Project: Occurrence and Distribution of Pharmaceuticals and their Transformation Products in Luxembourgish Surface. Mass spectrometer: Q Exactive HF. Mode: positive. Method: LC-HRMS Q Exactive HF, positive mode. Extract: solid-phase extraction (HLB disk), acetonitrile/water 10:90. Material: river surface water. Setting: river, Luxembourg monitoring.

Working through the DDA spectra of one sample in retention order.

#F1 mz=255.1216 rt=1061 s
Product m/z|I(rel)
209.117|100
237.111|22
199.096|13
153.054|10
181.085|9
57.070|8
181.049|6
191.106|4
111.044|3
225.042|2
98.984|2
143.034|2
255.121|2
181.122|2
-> Likely formula C13H18O5 ([M+H]+, ion C13H19O5+).
Assigned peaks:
- 255.121 = C13H19O5+ precursor
- 237.111 = C13H17O4+ (loss of H2O)
- 209.117 = C12H17O3+ (loss of CH2O2)
- 199.096 = C10H15O4+ (loss of C3H4O)
- 181.085 = C10H13O3+ (loss of C3H6O2)
- 181.049 = C9H9O4+ (loss of C4H10O)
- 153.054 = C8H9O3+ (loss of C5H10O2)
- 57.070 = C4H9+ (loss of C9H10O5)

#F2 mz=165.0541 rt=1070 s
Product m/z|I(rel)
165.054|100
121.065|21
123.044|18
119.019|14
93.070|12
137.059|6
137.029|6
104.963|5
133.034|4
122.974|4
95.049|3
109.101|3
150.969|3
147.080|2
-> Composition C9H9O3+; not identified further.
Assigned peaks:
- 165.054 = C9H9O3+ precursor
- 137.059 = C8H9O2+ (loss of CO)
- 123.044 = C7H7O2+ (loss of C2H2O)
- 121.065 = C8H9O+ (loss of CO2)
- 95.049 = C6H7O+ (loss of C3H2O2)
- 93.070 = C7H9+ (loss of C2O3)

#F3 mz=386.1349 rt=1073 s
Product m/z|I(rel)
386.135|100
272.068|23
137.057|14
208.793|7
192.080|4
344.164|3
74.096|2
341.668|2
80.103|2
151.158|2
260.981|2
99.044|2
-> Likely formula C22H21NO4 ([M+Na]+, ion C22H21NNaO4+). Class: Benzene and substituted derivatives. Another ion of the same compound would help confirm this.
Assigned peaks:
- 386.135 = C22H21NNaO4+ precursor
- 272.068 = C16H11NNaO2+ (loss of C6H10O2)
- 192.080 = C14H10N+ (loss of C8H11NaO4)
- 137.057 = C6H10NaO2+
- 99.044 = C5H7O2+
- 74.096 = C4H12N+
